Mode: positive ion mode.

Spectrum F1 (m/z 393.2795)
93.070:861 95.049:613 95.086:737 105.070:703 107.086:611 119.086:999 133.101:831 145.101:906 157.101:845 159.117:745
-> C27H37O2+; most likely C27H36O2 as [M+H]+. No structure assigned. Likely class: Prenol lipids. RT = 6.5 min.
Peak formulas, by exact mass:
  159.117 C12H15+
  157.101 C12H13+
  145.101 C11H13+
  133.101 C10H13+
  119.086 C9H11+
  107.086 C8H11+
  105.070 C8H9+
  95.086 C7H11+
  95.049 C6H7O+
  93.070 C7H9+
Structure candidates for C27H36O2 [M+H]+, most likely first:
  3-hydroxy-10'-apo-alpha-carotenal, CC(C=CC=O)=CC=CC=C(C)C=CC=C(C)C=CC1C(C)=CC(O)CC1(C)C (0.34)
  something else (0.66)

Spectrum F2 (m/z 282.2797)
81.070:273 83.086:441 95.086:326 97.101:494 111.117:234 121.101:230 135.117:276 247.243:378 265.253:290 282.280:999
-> The ion is C18H36NO+. Likely class: Fatty Acyls. RT = 6.9 min.
Peak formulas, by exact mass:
  282.280 C18H36NO+ precursor
  265.253 C18H33O+ (NH3 lost)
  247.243 C18H31+ (H2O + NH3 lost)
  135.117 C10H15+
  121.101 C9H13+
  111.117 C8H15+
  97.101 C7H13+
  95.086 C7H11+
  83.086 C6H11+
  81.070 C6H9+

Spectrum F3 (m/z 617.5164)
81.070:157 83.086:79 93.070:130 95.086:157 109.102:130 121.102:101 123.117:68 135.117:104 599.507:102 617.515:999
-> Ion formula probably C39H69O5+. RT = 9.1 min.
Peak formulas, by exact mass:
  617.515 C39H69O5+ precursor
  599.507 C39H67O4+ (H2O lost)
  135.117 C10H15+
  123.117 C9H15+
  121.102 C9H13+
  109.102 C8H13+
  95.086 C7H11+
  93.070 C7H9+
  83.086 C6H11+
  81.070 C6H9+

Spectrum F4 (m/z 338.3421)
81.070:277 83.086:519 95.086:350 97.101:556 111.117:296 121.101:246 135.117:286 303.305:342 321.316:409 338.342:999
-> The ion is C22H44NO+. Likely class: Fatty Acyls. Possibly formed in the source. RT = 9.1 min.
Peak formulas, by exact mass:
  338.342 C22H44NO+ precursor
  321.316 C22H41O+ (NH3 lost)
  303.305 C22H39+ (H2O + NH3 lost)
  135.117 C10H15+
  121.101 C9H13+
  111.117 C8H15+
  97.101 C7H13+
  95.086 C7H11+
  83.086 C6H11+
  81.070 C6H9+

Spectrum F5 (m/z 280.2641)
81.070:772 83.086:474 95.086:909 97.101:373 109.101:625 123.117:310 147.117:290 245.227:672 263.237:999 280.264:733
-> The ion is C18H34NO+. Likely class: Fatty Acyls. RT = 6.4 min.
Peak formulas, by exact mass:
  280.264 C18H34NO+ precursor
  263.237 C18H31O+ (NH3 lost)
  245.227 C18H29+ (H2O + NH3 lost)
  147.117 C11H15+
  123.117 C9H15+
  109.101 C8H13+
  97.101 C7H13+
  95.086 C7H11+
  83.086 C6H11+
  81.070 C6H9+

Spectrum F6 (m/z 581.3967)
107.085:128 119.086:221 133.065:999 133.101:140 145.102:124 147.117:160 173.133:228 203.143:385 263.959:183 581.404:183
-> The ion is C40H53O3+. Likely class: Prenol lipids. RT = 8.5 min.
Peak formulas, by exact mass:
  581.404 C40H53O3+ precursor
  203.143 C14H19O+
  173.133 C13H17+
  147.117 C11H15+
  145.102 C11H13+
  133.101 C10H13+
  133.065 C9H9O+
  119.086 C9H11+
  107.085 C8H11+

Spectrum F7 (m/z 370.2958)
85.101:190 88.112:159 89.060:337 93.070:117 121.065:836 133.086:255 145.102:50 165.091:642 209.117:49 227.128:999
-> The ion is C21H40NO4+. Likely class: Phenol ethers. RT = 5.7 min.
Peak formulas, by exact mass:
  227.128 C12H19O4+
  165.091 C10H13O2+
  145.102 C11H13+
  121.065 C8H9O+
  93.070 C7H9+
  85.101 C6H13+

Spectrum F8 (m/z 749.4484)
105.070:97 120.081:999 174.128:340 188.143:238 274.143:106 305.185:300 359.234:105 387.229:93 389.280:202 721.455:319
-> C42H61N4O8+; most likely C42H60N4O8 as [M+H]+. No structure assigned. Likely class: Peptidomimetics. RT = 7.1 min.
Peak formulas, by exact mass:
  721.455 C41H61N4O7+ (CO lost)
  389.280 C23H37N2O3+
  387.229 C22H31N2O4+
  359.234 C21H31N2O3+
  274.143 C16H20NO3+
  188.143 C13H18N+
  174.128 C12H16N+
  120.081 C8H10N+
  105.070 C8H9+

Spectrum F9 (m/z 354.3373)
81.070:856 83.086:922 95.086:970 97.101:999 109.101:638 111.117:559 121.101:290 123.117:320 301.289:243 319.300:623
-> Level 3: related to the [M+H]+ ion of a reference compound, NCCCCCCCCCCCCCCCC(=O)C1CCCCC1, with +O (+15.9949 Da). 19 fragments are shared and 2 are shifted. That gives C22H43NO2 ([M+H]+). Treat the relationship as a lead only. RT = 7.1 min.
Peak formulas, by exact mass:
  319.300 C22H39O+ (H2O + NH3 lost)
  123.117 C9H15+
  121.101 C9H13+
  111.117 C8H15+
  109.101 C8H13+
  97.101 C7H13+
  95.086 C7H11+
  83.086 C6H11+
  81.070 C6H9+

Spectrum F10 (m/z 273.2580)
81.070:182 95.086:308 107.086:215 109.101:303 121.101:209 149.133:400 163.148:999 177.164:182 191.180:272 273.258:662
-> The ion is C20H33+. RT = 6.5 min.
Peak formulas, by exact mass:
  273.258 C20H33+ precursor
  191.180 C14H23+ (C6H10 lost)
  177.164 C13H21+ (C7H12 lost)
  163.148 C12H19+
  149.133 C11H17+
  121.101 C9H13+
  109.101 C8H13+
  107.086 C8H11+
  95.086 C7H11+
  81.070 C6H9+

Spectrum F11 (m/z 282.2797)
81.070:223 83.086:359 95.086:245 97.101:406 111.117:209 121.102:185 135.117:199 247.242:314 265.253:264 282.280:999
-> FA 18:1 amide, C18H35NO, [M+H]+ (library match). Compound class: fatty acid amide. RT = 7.1 min.
Peak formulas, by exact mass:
  282.280 C18H36NO+ precursor
  265.253 C18H33O+ (NH3 lost)
  247.242 C18H31+ (H2O + NH3 lost)
  135.117 C10H15+
  121.102 C9H13+
  111.117 C8H15+
  97.101 C7H13+
  95.086 C7H11+
  83.086 C6H11+
  81.070 C6H9+

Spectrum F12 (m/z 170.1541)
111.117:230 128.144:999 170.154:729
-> C10H20NO+; most likely C10H19NO as [M+H]+. No structure assigned. RT = 9.6 min.
Peak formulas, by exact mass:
  170.154 C10H20NO+ precursor
  128.144 C8H18N+ (C2H2O lost)
  111.117 C8H15+ (C2H5NO lost)

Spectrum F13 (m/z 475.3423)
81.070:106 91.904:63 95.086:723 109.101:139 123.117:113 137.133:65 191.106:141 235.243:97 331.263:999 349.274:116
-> The ion is C29H47O5+. RT = 7.6 min.
Peak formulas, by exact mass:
  349.274 C22H37O3+
  331.263 C22H35O2+
  235.243 C17H31+
  191.106 C12H15O2+
  137.133 C10H17+
  123.117 C9H15+
  109.101 C8H13+
  95.086 C7H11+
  81.070 C6H9+

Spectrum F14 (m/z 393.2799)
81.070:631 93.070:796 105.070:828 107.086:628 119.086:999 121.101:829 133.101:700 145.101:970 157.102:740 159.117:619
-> C27H37O2+; most likely C27H36O2 as [M+H]+. No structure assigned. Likely class: Prenol lipids. RT = 6.2 min.
Peak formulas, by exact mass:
  159.117 C12H15+
  157.102 C12H13+
  145.101 C11H13+
  133.101 C10H13+
  121.101 C9H13+
  119.086 C9H11+
  107.086 C8H11+
  105.070 C8H9+
  93.070 C7H9+
  81.070 C6H9+
Structure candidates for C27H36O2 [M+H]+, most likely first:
  3-hydroxy-10'-apo-alpha-carotenal, CC(C=CC=O)=CC=CC=C(C)C=CC=C(C)C=CC1C(C)=CC(O)CC1(C)C (0.34)
  something else (0.66)

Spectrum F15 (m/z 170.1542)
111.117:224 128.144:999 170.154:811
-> C10H20NO+; most likely C10H19NO as [M+H]+. No structure assigned. RT = 9.5 min.
Peak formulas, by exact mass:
  170.154 C10H20NO+ precursor
  128.144 C8H18N+ (C2H2O lost)
  111.117 C8H15+ (C2H5NO lost)
Structure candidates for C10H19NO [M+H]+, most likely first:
  N-oct-7-enylacetamide, C=CCCCCCCNC(C)=O (0.30)
  something else (0.70)

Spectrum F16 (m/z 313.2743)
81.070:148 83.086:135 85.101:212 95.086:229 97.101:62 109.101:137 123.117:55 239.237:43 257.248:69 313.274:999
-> The ion is C19H37O3+. Likely class: Glycerolipids. RT = 6.6 min.
Peak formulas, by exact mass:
  313.274 C19H37O3+ precursor
  257.248 C16H33O2+ (C3H4O lost)
  239.237 C16H31O+ (C3H6O2 lost)
  123.117 C9H15+
  109.101 C8H13+
  97.101 C7H13+
  95.086 C7H11+
  85.101 C6H13+
  83.086 C6H11+
  81.070 C6H9+

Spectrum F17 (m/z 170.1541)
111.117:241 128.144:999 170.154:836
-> C10H20NO+; most likely C10H19NO as [M+H]+. No structure assigned. RT = 9.8 min.
Peak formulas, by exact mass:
  170.154 C10H20NO+ precursor
  128.144 C8H18N+ (C2H2O lost)
  111.117 C8H15+ (C2H5NO lost)
Structure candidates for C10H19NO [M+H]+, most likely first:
  N-oct-7-enylacetamide, C=CCCCCCCNC(C)=O (0.30)
  something else (0.70)

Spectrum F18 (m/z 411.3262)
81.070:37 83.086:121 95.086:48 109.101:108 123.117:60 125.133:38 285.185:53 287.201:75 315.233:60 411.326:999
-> C28H43O2+; most likely C28H42O2 as [M+H]+. No structure assigned. Likely class: Steroids and steroid derivatives. RT = 8.1 min.
Peak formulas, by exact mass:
  411.326 C28H43O2+ precursor
  315.233 C21H31O2+ (C7H12 lost)
  287.201 C19H27O2+
  285.185 C19H25O2+
  125.133 C9H17+
  123.117 C9H15+
  109.101 C8H13+
  95.086 C7H11+
  83.086 C6H11+
  81.070 C6H9+
Structure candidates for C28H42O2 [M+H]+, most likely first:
  CC(C)C(C)C=CC(C)C1CCC2=C3C(=O)C=C4CC(O)CCC4(C)C3CCC21C (0.22)
  CC(C)C(C)C=CC(C)C1CCC2C3=CC=C4CC(O)CCC4(C)C3C(=O)CC21C (0.03)
  something else (0.75)

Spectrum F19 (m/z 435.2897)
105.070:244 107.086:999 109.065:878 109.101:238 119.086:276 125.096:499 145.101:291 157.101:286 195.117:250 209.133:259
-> The ion is C29H39O3+. RT = 5.9 min.
Peak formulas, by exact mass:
  209.133 C16H17+
  195.117 C15H15+
  157.101 C12H13+
  145.101 C11H13+
  125.096 C8H13O+
  119.086 C9H11+
  109.101 C8H13+
  109.065 C7H9O+
  107.086 C8H11+
  105.070 C8H9+

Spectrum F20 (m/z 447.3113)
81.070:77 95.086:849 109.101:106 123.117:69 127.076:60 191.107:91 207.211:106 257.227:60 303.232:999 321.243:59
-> The ion is C27H43O5+. RT = 6.7 min.
Peak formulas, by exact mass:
  321.243 C20H33O3+
  303.232 C20H31O2+
  257.227 C19H29+
  207.211 C15H27+
  191.107 C12H15O2+
  127.076 C7H11O2+
  123.117 C9H15+
  109.101 C8H13+
  95.086 C7H11+
  81.070 C6H9+

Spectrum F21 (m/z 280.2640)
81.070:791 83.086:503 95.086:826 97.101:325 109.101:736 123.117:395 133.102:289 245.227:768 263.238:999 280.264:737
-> The ion is C18H34NO+. Likely class: Fatty Acyls. RT = 6.3 min.
Peak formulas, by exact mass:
  280.264 C18H34NO+ precursor
  263.238 C18H31O+ (NH3 lost)
  245.227 C18H29+ (H2O + NH3 lost)
  133.102 C10H13+
  123.117 C9H15+
  109.101 C8H13+
  97.101 C7H13+
  95.086 C7H11+
  83.086 C6H11+
  81.070 C6H9+

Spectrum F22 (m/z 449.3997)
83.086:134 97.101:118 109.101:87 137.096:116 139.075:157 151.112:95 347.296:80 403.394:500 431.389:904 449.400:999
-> The ion is C29H53O3+. RT = 9.7 min.
Peak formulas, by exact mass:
  449.400 C29H53O3+ precursor
  431.389 C29H51O2+ (H2O lost)
  403.394 C28H51O+ (CH2O2 lost)
  347.296 C23H39O2+
  151.112 C10H15O+
  139.075 C8H11O2+
  137.096 C9H13O+
  109.101 C8H13+
  97.101 C7H13+
  83.086 C6H11+

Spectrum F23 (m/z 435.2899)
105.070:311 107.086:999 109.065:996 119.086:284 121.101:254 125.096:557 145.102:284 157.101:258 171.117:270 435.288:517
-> The ion is C29H39O3+. RT = 6.0 min.
Peak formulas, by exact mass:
  435.288 C29H39O3+ precursor
  171.117 C13H15+
  157.101 C12H13+
  145.102 C11H13+
  125.096 C8H13O+
  121.101 C9H13+
  119.086 C9H11+
  109.065 C7H9O+
  107.086 C8H11+
  105.070 C8H9+

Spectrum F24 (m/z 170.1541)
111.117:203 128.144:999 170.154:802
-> C10H20NO+; most likely C10H19NO as [M+H]+. No structure assigned. RT = 10.0 min.
Peak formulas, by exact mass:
  170.154 C10H20NO+ precursor
  128.144 C8H18N+ (C2H2O lost)
  111.117 C8H15+ (C2H5NO lost)

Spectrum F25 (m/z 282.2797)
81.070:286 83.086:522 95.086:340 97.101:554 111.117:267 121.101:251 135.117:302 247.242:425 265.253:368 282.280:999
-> The ion is C18H36NO+. Likely class: Fatty Acyls. RT = 6.8 min.
Peak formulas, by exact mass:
  282.280 C18H36NO+ precursor
  265.253 C18H33O+ (NH3 lost)
  247.242 C18H31+ (H2O + NH3 lost)
  135.117 C10H15+
  121.101 C9H13+
  111.117 C8H15+
  97.101 C7H13+
  95.086 C7H11+
  83.086 C6H11+
  81.070 C6H9+

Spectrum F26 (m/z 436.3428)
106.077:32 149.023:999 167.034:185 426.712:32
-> The ion is C26H46NO4+. Likely class: Benzene and substituted derivatives. RT = 9.0 min.
Peak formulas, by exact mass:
  167.034 C8H7O4+
  149.023 C8H5O3+
Structure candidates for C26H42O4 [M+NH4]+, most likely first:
  Dinonyl phthalate, CCCCCCCCCOC(=O)c1ccccc1C(=O)OCCCCCCCCC (0.30)
  2-octadecoxycarbonylbenzoic acid, CCCCCCCCCCCCCCCCCCOC(=O)c1ccccc1C(=O)O (0.07)
  Octyl decyl phthalate, CCCCCCCCCCOC(=O)c1ccccc1C(=O)OCCCCCCCC (0.06)
  2-(16-methylheptadecan-7-yloxycarbonyl)benzoic acid, CCCCCCC(CCCCCCCCC(C)C)OC(=O)c1ccccc1C(=O)O (0.05)
  2-(11-methylheptadecoxycarbonyl)benzoic acid, CCCCCCC(C)CCCCCCCCCCOC(=O)c1ccccc1C(=O)O (0.04)
  something else (0.48)

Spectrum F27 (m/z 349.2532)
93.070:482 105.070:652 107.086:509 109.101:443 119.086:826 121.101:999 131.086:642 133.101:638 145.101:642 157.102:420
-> The ion is C25H33O+. RT = 6.0 min.
Peak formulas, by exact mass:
  157.102 C12H13+
  145.101 C11H13+
  133.101 C10H13+
  131.086 C10H11+
  121.101 C9H13+
  119.086 C9H11+
  109.101 C8H13+
  107.086 C8H11+
  105.070 C8H9+
  93.070 C7H9+

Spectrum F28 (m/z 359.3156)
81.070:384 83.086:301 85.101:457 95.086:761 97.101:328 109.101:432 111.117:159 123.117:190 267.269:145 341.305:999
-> [M+H]+ of C21H42O4. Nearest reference: MG 18:0; the fit is partial. (monoacylglycerol). RT = 7.7 min.
Peak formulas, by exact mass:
  341.305 C21H41O3+ (H2O lost)
  267.269 C18H35O+ (C3H8O3 lost)
  123.117 C9H15+
  111.117 C8H15+
  109.101 C8H13+
  97.101 C7H13+
  95.086 C7H11+
  85.101 C6H13+
  83.086 C6H11+
  81.070 C6H9+

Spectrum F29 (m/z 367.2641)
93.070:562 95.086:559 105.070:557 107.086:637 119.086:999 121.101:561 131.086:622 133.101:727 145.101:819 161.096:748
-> The ion is C25H35O2+. Likely class: Prenol lipids. RT = 6.1 min.
Peak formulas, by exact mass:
  161.096 C11H13O+
  145.101 C11H13+
  133.101 C10H13+
  131.086 C10H11+
  121.101 C9H13+
  119.086 C9H11+
  107.086 C8H11+
  105.070 C8H9+
  95.086 C7H11+
  93.070 C7H9+
Structure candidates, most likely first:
  CC(C=O)=CC=CC=C(C)C=CC=C(C)C=CC1C(C)=CC(O)CC1(C)C as [M+H]+ (0.19)
  CC(C=O)=CC=CC=C(C)C=CC=C(C)C=CC1(O)C(C)(C)CCCC1(C)O as [M+H-H2O]+ (0.08)
  something else (0.73)

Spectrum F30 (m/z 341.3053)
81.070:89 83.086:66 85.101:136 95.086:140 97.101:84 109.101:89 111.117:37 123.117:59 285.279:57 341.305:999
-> The ion is C21H41O3+. Likely class: Glycerolipids. RT = 7.7 min.
Peak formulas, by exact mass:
  341.305 C21H41O3+ precursor
  285.279 C18H37O2+ (C3H4O lost)
  123.117 C9H15+
  111.117 C8H15+
  109.101 C8H13+
  97.101 C7H13+
  95.086 C7H11+
  85.101 C6H13+
  83.086 C6H11+
  81.070 C6H9+

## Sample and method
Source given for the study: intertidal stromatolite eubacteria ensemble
MS platform: Q Exactive
Preparation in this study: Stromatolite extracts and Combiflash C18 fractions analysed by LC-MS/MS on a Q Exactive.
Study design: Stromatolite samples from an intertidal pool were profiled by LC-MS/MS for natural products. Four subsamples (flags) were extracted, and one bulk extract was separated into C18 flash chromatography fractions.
Setting: intertidal pool
Title: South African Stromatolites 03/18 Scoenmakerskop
